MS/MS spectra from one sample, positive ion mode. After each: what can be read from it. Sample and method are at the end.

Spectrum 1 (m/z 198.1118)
124.0756,100 <C7H10NO+> | 198.1124,48 <C10H16NO3+ precursor> | 138.0913,20 <C8H12NO+> | 166.0862,14 <C9H12NO2+> | 110.0600,11 <C6H8NO+>
Call: Likely formula C10H15NO3 ([M+H]+, ion C10H16NO3+). tR 2.9 min.

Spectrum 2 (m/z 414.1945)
151.0754,100 <C9H11O2+> | 126.0220,39 <C2H8NO3S+> | 191.1066,23 <C12H15O2+> | 89.0598,16 <C4H9O2+> | 59.0496,10 <C3H7O+> | 271.1692,9 <C18H23O2+> | 289.1792,9 <C18H25O3+> | 133.0860,9 <C6H13O3+> | 264.1261,7 <C11H22NO4S+> | 199.9899,7 | 392.1048,6 | 181.9795,6 | 177.0910,5 <C11H13O2+> | 73.0287,5 <C3H5O2+> | 276.1259,5 <C12H22NO4S+> | 123.1168,5 <C9H15+> | 81.0700,4 <C6H9+> | 152.0789,4 | 95.0855,4 <C7H11+>
Call: Likely formula C20H31NO6S ([M+H]+, ion C20H32NO6S+). Likely class: Benzopyrans. tR 3.8 min.
Chance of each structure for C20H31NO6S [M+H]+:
Cc1c(O)cc2c(c1C)OC(C)(CCCC(C)C(=O)NCCS(=O)(=O)O)CC2 (in silico): 0.21
something else: 0.79

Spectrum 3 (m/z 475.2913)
229.1546,100 <C11H21N2O3+> | 70.0654,83 <C4H8N+> | 120.0807,25 <C8H10N+> | 72.0810,14 <C4H10N+> | 219.1493,10 <C13H19N2O+> | 230.1579,5
Call: The ion is C25H39N4O5+. Likely class: Polypeptides. tR 3.6 min.

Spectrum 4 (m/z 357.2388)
84.0809,100 <C5H10N+> | 193.1223,32 <C12H17O2+> | 130.0863,32 <C6H12NO2+> | 357.2386,23 <C18H33N2O5+ precursor> | 129.1022,20 <C6H13N2O+> | 147.1129,15 <C6H15N2O2+> | 339.2290,12 <C18H31N2O4+> | 293.2218,12 | 165.1275,11 | 321.2164,10 <C18H29N2O3+> | 81.0700,10 <C6H9+> | 294.2049,9 <C17H28NO3+> | 95.0855,8 <C7H11+> | 137.1325,7 | 276.1952,6 | 211.1326,6 <C12H19O3+> | 62.0605,5 | 86.0965,5 <C5H12N+> | 107.0855,5 <C8H11+> | 93.0699,5 <C7H9+> | 98.0965,5 | 133.1011,5 <C10H13+> | 121.1012,4
Call: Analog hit: FA 12:2 amide of lysine | [M+H]+ | delta +31.9898 | +O2. 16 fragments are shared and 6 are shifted. Formula C18H32N2O5, [M+H]+. The scaffold is a hypothesis. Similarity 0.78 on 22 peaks. tR 3.9 min.

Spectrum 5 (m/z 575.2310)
575.2313,100 <C24H40NaO14+ precursor> | 365.1056,45 <C12H22NaO11+> | 395.1677,27 <C18H28NaO8+> | 203.0525,23 <C6H12NaO6+> | 89.0597,19 <C4H9O2+> | 133.0859,11 <C6H13O3+> | 347.0952,9 <C12H20NaO10+> | 87.0441,5 <C4H7O2+> | 70.0654,4 | 515.2106,4 <C22H36NaO12+> | 165.0908,4 <C10H13O2+> | 185.0427,4 <C6H10NaO5+> | 85.0285,4 <C4H5O2+> | 305.0845,4 <C10H18NaO9+> | 107.0854,3 <C8H11+> | 126.0219,3 | 366.1084,3 | 81.0700,3 <C6H9+> | 177.1125,3 <C8H17O4+> | 121.1012,2 | 73.0287,2 <C3H5O2+> | 245.0483,2 | 95.0855,2 <C7H11+> | 86.0965,2 | 396.1711,2 | 147.1172,2 <C11H15+> | 471.1746,2 | 109.1012,2 <C8H13+>
Call: Likely formula C24H40O14 ([M+Na]+, ion C24H40NaO14+). tR 3.8 min.

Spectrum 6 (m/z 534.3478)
89.0597,100 <C4H9O2+> | 133.0859,64 <C6H13O3+> | 101.0597,28 <C5H9O2+> | 145.0859,21 <C7H13O3+> | 59.0496,16 | 87.0441,13 <C4H7O2+> | 177.1121,10 <C8H17O4+> | 103.0753,9 <C5H11O2+> | 57.0339,9 | 99.0440,9 | 147.1015,8 <C7H15O3+> | 189.1122,5 <C9H17O4+>
Call: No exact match. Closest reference: undecaethylene glycol, OCCOCCOCCOCCOCCOCCOCCOCCOCCOCCOCCO ([M+NH4]+ 520.3328), shifted by +14.0157 (+CH2). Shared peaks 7, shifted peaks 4. Formula C23H48O12, [M+NH4]+. The link is tentative. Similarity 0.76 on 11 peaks. tR 3.0 min.

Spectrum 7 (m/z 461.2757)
70.0654,100 <C4H8N+> | 263.1387,83 <C14H19N2O3+> | 72.0810,19 <C4H10N+> | 171.1492,11 <C9H19N2O+> | 89.0597,8 | 264.1422,6 | 86.0965,5 <C5H12N+>
Call: Likely formula C24H36N4O5 ([M+H]+, ion C24H37N4O5+). tR 3.2 min.
Chance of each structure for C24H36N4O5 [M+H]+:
CC(C)C(N)C(=O)NC(C(=O)N1CCCC1C(=O)NC(Cc1ccccc1)C(=O)O)C(C)C (in silico): 0.21
something else: 0.79

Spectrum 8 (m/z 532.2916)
335.2366,100 <C24H31O+> | 89.0598,89 <C4H9O2+> | 126.0220,71 <C2H8NO3S+> | 460.2517,55 <C26H38NO4S+> | 317.2262,46 <C24H29+> | 133.0859,41 <C6H13O3+> | 209.1327,28 <C16H17+> | 227.1431,27 <C16H19O+> | 87.0441,20 <C4H7O2+> | 235.1483,20 <C18H19+> | 253.1586,19 <C18H21O+> | 70.0655,18 <C4H8N+> | 157.1012,18 <C12H13+> | 478.2629,15 <C26H40NO5S+> | 208.0637,14 <C7H14NO4S+> | 381.1956,14 <C17H33O7S+> | 199.1479,14 <C15H19+> | 86.0965,13 <C5H12N+> | 95.0855,13 <C7H11+> | 225.1639,12 <C17H21+> | 81.0700,11 <C6H9+> | 93.0699,11 <C7H9+> | 211.1482,11 <C16H19+> | 336.2403,10 | 159.1170,10 <C12H15+> | 121.1012,9 | 183.1169,9 <C14H15+> | 353.2486,9 <C24H33O2+>
Call: Likely formula C26H45NO8S ([M+H]+, ion C26H46NO8S+). Likely class: Steroids and steroid derivatives. tR 3.3 min.

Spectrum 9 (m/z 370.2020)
370.2010,100 <C22H28NO4+ precursor> | 352.1908,33 <C22H26NO3+> | 103.0542,19 <C8H7+> | 131.0491,18 <C9H7O+> | 204.1383,17 <C13H18NO+> | 222.1490,15 <C13H20NO2+> | 107.0491,14 <C7H7O+> | 89.0597,5 | 79.0544,4 <C6H7+> | 353.1942,3 | 85.0285,3 <C4H5O2+> | 70.0654,3 <C4H8N+> | 133.0858,3 | 81.0700,3 <C6H9+> | 105.0698,2 <C8H9+> | 124.0756,2 <C7H10NO+> | 93.0699,2 <C7H9+> | 95.0855,2 <C7H11+> | 86.0965,2 <C5H12N+> | 163.1116,2 <C11H15O+> | 145.1013,2 <C11H13+> | 121.1011,2 | 149.0597,2 <C9H9O2+> | 109.1012,2 <C8H13+> | 135.1167,1 <C10H15+> | 107.0855,1 <C8H11+> | 191.1066,1 <C12H15O2+>
Call: Ion formula probably C22H28NO4+. tR 3.7 min.

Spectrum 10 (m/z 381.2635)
201.1636,100 <C15H21+> | 327.2313,59 <C22H31O2+> | 215.1277,56 <C11H19O4+> | 345.2426,44 <C22H33O3+> | 185.1323,27 <C14H17+> | 159.1168,21 <C12H15+> | 145.1011,21 <C11H13+> | 111.0804,20 <C7H11O+> | 133.1011,19 <C10H13+> | 107.0854,19 <C8H11+> | 381.2644,19 <C22H37O5+ precursor> | 81.0700,19 <C6H9+> | 95.0855,18 <C7H11+> | 139.0753,18 <C8H11O2+> | 101.0597,17 <C5H9O2+> | 131.0854,16 <C10H11+> | 363.2533,16 <C22H35O4+> | 119.0854,15 <C9H11+> | 93.0698,15 <C7H9+> | 173.1324,15 <C13H17+> | 105.0699,14 <C8H9+> | 147.1168,14 <C11H15+> | 121.1011,13 | 213.1637,13 | 309.2204,13 <C22H29O+> | 171.1168,12 <C13H15+> | 199.1481,12 <C15H19+> | 135.1167,12 <C10H15+>
Call: The ion is C22H37O5+. tR 3.8 min.

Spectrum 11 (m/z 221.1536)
93.0699,100 <C7H9+> | 221.1525,87 <C14H21O2+ precursor> | 203.1431,73 <C14H19O+> | 174.9849,56 | 175.1482,50 <C13H19+> | 119.0856,46 <C9H11+> | 185.1324,39 <C14H17+> | 81.0700,38 <C6H9+> | 123.0804,36 <C8H11O+> | 95.0855,36 <C7H11+> | 161.1324,32 <C12H17+> | 79.0544,29 <C6H7+> | 107.0855,27 <C8H11+> | 67.0545,27 <C5H7+> | 91.0542,27 <C7H7+> | 198.0007,23 | 105.0698,22 <C8H9+> | 137.0961,21 <C9H13O+> | 99.0804,21 <C6H11O+> | 121.1012,20 | 133.1012,18 <C10H13+> | 111.0804,14 <C7H11O+> | 135.0804,13 <C9H11O+> | 143.0854,13 <C11H11+> | 117.0697,12 <C9H9+> | 69.0702,11 <C5H9+> | 121.0649,11 <C8H9O+> | 147.1167,10 <C11H15+>
Call: The ion is C14H21O2+. tR 3.9 min.

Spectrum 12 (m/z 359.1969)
342.1705,100 <C20H24NO4+> | 180.0807,39 <C13H10N+> | 359.1969,34 <C20H27N2O4+ precursor> | 286.1795,32 <C18H24NO2+> | 144.0808,28 <C10H10N+> | 324.1591,21 <C20H22NO3+> | 89.0597,15 | 188.0706,12 <C11H10NO2+> | 343.1728,10 | 282.1483,10 <C18H20NO2+> | 196.0755,10 <C13H10NO+> | 70.0654,9 <C4H8N+> | 130.0650,9 <C9H8N+> | 73.0286,9 <C3H5O2+> | 93.0698,8 <C7H9+> | 86.0965,8 <C5H12N+> | 168.0807,8 <C12H10N+> | 95.0855,8 <C7H11+> | 296.1640,8 <C19H22NO2+> | 133.0860,8 | 81.0700,8 <C6H9+> | 306.1479,7 <C20H20NO2+> | 107.0855,7 <C8H11+> | 109.1012,6 <C8H13+> | 84.0809,6 <C5H10N+> | 119.0855,5 <C9H11+> | 133.1010,5 <C10H13+> | 105.0699,5 <C8H9+>
Call: Ion formula probably C20H27N2O4+. tR 3.7 min.

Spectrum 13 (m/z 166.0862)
120.0808,100 <C8H10N+> | 84.9598,73 | 166.0863,22 <C9H12NO2+ precursor> | 102.9703,16 | 120.9809,7 | 74.0239,5 <C2H4NO2+> | 106.0652,5 <C7H8N+> | 143.9969,4 | 121.0842,4
Call: Likely formula C9H11NO2 ([M+H]+, ion C9H12NO2+). tR 3.5 min.
Chance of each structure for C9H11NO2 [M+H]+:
Phenylalanine, NC(Cc1ccccc1)C(=O)O: 0.41
something else: 0.59

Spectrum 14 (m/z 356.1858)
356.1856,100 <C21H26NO4+ precursor> | 338.1746,19 <C21H24NO3+> | 89.0597,19 | 103.0542,18 <C8H7+> | 208.1332,17 <C12H18NO2+> | 131.0492,16 <C9H7O+> | 59.0496,16 <C3H7O+> | 190.1225,12 <C12H16NO+> | 107.0491,12 <C7H7O+> | 103.0754,11 <C5H11O2+> | 112.1121,10 <C7H14N+> | 133.0858,9 | 98.0964,8 <C6H12N+> | 211.1805,8 | 84.0809,7 <C5H10N+> | 70.0654,6 <C4H8N+> | 79.0544,4 <C6H7+> | 86.0964,3 <C5H12N+> | 73.0286,3 <C3H5O2+> | 105.0699,3 <C8H9+> | 81.0700,3 <C6H9+> | 93.0700,3 <C7H9+> | 87.0442,3 <C4H7O2+> | 124.0748,2 <C7H10NO+> | 116.0706,2 <C5H10NO2+> | 95.0855,2 <C7H11+> | 177.1121,2 | 73.0650,2 <C4H9O+>
Call: The ion is C21H26NO4+. tR 3.4 min.

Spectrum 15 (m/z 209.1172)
111.0440,100 <C6H7O2+> | 163.1117,67 <C11H15O+> | 83.0492,59 <C5H7O+> | 191.1064,52 <C12H15O2+> | 145.1011,48 <C11H13+> | 111.0804,40 <C7H11O+> | 135.1167,37 <C10H15+> | 93.0698,37 <C7H9+> | 153.1273,35 <C10H17O+> | 67.0545,34 <C5H7+> | 81.0700,32 <C6H9+> | 149.0961,28 <C10H13O+> | 107.0855,27 <C8H11+> | 209.1163,24 <C12H17O3+ precursor> | 121.1011,24 | 181.1220,22 <C11H17O2+> | 131.0855,21 <C10H11+> | 79.0543,19 <C6H7+> | 55.0183,18 <C3H3O+> | 97.0647,17 <C6H9O+> | 85.0284,16 <C4H5O2+> | 119.0855,15 <C9H11+> | 173.0959,14 <C12H13O+> | 95.0854,13 <C7H11+> | 109.1012,13 <C8H13+> | 91.0541,12 <C7H7+> | 105.0698,11 <C8H9+> | 190.0862,11
Call: The ion is C12H17O3+. tR 3.4 min.

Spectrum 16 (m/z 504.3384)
89.0597,100 <C4H9O2+> | 133.0859,56 <C6H13O3+> | 117.0910,52 <C6H13O2+> | 73.0650,40 <C4H9O+> | 70.0654,24 | 86.0965,20 | 197.0807,16 <C10H13O4+> | 177.1123,13 <C8H17O4+> | 161.1174,12 <C8H17O3+> | 85.0285,12 <C4H5O2+> | 87.0441,11 <C4H7O2+> | 229.1551,11 | 120.0808,9 | 187.1078,9 | 148.0038,8 | 84.0809,7 | 81.0699,6 <C6H9+> | 159.0912,6 | 72.0810,5 | 93.0699,5 <C7H9+> | 180.1019,5 <C10H14NO2+> | 126.0219,5 | 95.0857,5 <C7H11+> | 129.1019,5 | 116.0705,5 | 293.1369,5 | 162.1122,4 <C7H16NO3+> | 107.0856,4 <C8H11+>
Call: The ion is C22H50NO11+. Likely class: Organooxygen compounds. tR 3.3 min.

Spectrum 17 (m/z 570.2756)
85.0285,100 <C4H5O2+> | 97.0284,72 <C5H5O2+> | 127.0389,68 <C6H7O3+> | 193.1222,58 <C12H17O2+> | 145.0495,44 <C6H9O4+> | 147.1167,36 <C11H15+> | 211.1327,34 <C12H19O3+> | 133.1010,22 <C10H13+> | 373.1857,19 <C18H29O8+> | 69.0338,18 <C4H5O+> | 229.1425,12 <C12H21O4+> | 165.1274,11 <C11H17O+> | 175.1116,7 <C12H15O+> | 109.0284,6 <C6H5O2+> | 99.0440,5 <C5H7O2+> | 89.0597,5 <C4H9O2+> | 105.0698,4 <C8H9+> | 447.3471,4
Call: Likely formula C24H40O14 ([M+NH4]+, ion C24H44NO14+). tR 3.8 min.

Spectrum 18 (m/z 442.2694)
206.1177,100 <C12H16NO2+> | 442.2719,58 <C25H36N3O4+ precursor> | 72.0810,48 <C4H10N+> | 205.1337,18 <C12H17N2O+> | 107.0491,15 <C7H7O+> | 140.1070,12 <C8H14NO+> | 89.0597,11 | 70.0654,9 <C4H8N+> | 186.1124,9 <C9H16NO3+> | 276.2065,8 <C16H26N3O+> | 277.1898,7 <C16H25N2O2+> | 220.1334,7 <C13H18NO2+> | 99.0440,7 <C5H7O2+> | 149.0597,7 <C9H9O2+> | 425.2439,7 <C25H33N2O4+> | 112.1120,6 <C7H14N+> | 207.1210,6 | 215.1393,5 <C10H19N2O3+> | 294.2166,5 <C16H28N3O2+> | 86.0965,5 <C5H12N+> | 254.1749,5 <C14H24NO3+> | 133.0859,5 | 117.0546,4 <C5H9O3+>
Call: Likely formula C25H35N3O4 ([M+H]+, ion C25H36N3O4+). tR 3.0 min.
Chance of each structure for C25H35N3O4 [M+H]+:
NCCCCN(CCCNC(=O)CCc1ccc(O)cc1)C(=O)CCc1ccc(O)cc1 (in silico): 0.17
O=C(CCc1ccc(O)cc1)NCCCCNCCCNC(=O)CCc1ccc(O)cc1 (in silico): 0.03
something else: 0.80

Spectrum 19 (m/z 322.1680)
109.1012,100 <C8H13+> | 151.1118,75 <C10H15O+> | 133.1011,64 <C10H13+> | 127.1117,53 <C8H15O+> | 183.1379,40 <C11H19O2+> | 201.1484,34 <C11H21O3+> | 123.1168,25 <C9H15+> | 107.0855,21 <C8H11+> | 81.0700,16 <C6H9+> | 67.0545,15 <C5H7+> | 122.0269,9 <C3H8NO2S+> | 91.0542,9 <C7H7+> | 93.0699,9 <C7H9+> | 83.0492,8 <C5H7O+> | 322.1672,8 <C14H28NO5S+ precursor> | 105.0699,8 <C8H9+> | 103.0389,7 <C4H7O3+> | 69.0702,5 <C5H9+> | 115.0575,4 <C6H11S+> | 169.1223,4 <C10H17O2+>
Call: Ion formula probably C14H28NO5S+. tR 3.6 min.

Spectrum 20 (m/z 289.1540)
164.0706,100 <C9H10NO2+> | 136.0757,27 <C8H10NO+> | 138.0913,21 <C8H12NO+> | 152.0705,7 <C8H10NO2+> | 124.0757,7 <C7H10NO+> | 100.0756,7 <C5H10NO+> | 165.0741,4
Call: The ion is C16H21N2O3+. tR 3.1 min.

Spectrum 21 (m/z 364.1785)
225.1486,100 <C13H21O3+> | 173.1172,23 <C9H17O3+> | 189.1119,20 <C9H17O4+> | 364.1795,19 <C16H30NO6S+ precursor> | 207.1379,16 <C13H19O2+> | 83.0492,14 <C5H7O+> | 72.0810,14 <C4H10N+> | 109.1012,14 <C8H13+> | 120.0808,12 <C8H10N+> | 155.1066,11 <C9H15O2+> | 221.2012,11 | 70.0654,9 <C4H8N+> | 71.0494,8 <C4H7O+> | 125.0961,8 <C8H13O+> | 93.0698,8 <C7H9+> | 81.0699,7 <C6H9+> | 86.0965,7 <C5H12N+> | 147.1168,7 <C11H15+> | 346.1686,7 <C16H28NO5S+> | 109.0648,7 <C7H9O+> | 105.0700,7 <C8H9+> | 107.0854,6 <C8H11+> | 67.0545,6 <C5H7+> | 226.1517,6 | 119.0855,6 <C9H11+> | 300.1638,6 <C15H26NO3S+> | 95.0855,6 <C7H11+> | 97.0648,6 <C6H9O+>
Call: Likely formula C16H29NO6S ([M+H]+, ion C16H30NO6S+). tR 3.0 min.

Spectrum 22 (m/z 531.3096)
335.2365,100 | 496.2725,49 <C26H42NO6S+> | 478.2619,48 <C26H40NO5S+> | 126.0219,44 <C2H8NO3S+> | 460.2515,41 <C26H38NO4S+> | 317.2260,37 | 227.1432,27 <C16H19O+> | 353.2478,24 | 326.1860,21 | 235.1480,20 | 253.1586,19 | 89.0597,17 | 209.1323,14 | 199.1480,13 <C15H19+> | 321.1443,11 | 95.0855,11 <C7H11+> | 336.2396,10 | 194.0811,10 <C10H12NO3+> | 368.1970,9 | 166.0861,9 <C9H12NO2+> | 124.0757,8 <C7H10NO+> | 303.1338,8 | 208.0636,8 <C7H14NO4S+> | 133.0859,8 | 225.1637,8 <C17H21+> | 514.2840,8 <C26H44NO7S+> | 121.1012,7 | 81.0700,7 <C6H9+>
Call: Likely formula C26H43NO7S ([M+NH4]+, ion C26H47N2O7S+). Likely class: Steroids and steroid derivatives. tR 3.7 min.
Chance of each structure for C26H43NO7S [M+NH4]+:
7-oxo-taurodeoxycholate, CC(CCC(=O)NCCS(=O)(=O)O)C1CCC2C3C(=O)CC4CC(O)CCC4(C)C3CC(O)C12C: 0.38
CC(CCC(=O)NCCS(=O)(=O)O)C1CCC23C4C(CC(O)C12C)C1(C)CCC(O)CC1CC43O: 0.03
something else: 0.59

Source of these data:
Organism: Homo sapiens
Instrument: Q Exactive
Study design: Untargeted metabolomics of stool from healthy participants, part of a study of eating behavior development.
Extract: ethanol-water (9:1)
Clinical group: healthy
Method: C18 RP-UHPLC, Q Exactive, positive mode
Material: stool
Dataset: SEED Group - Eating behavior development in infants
Tags: Metabolomics
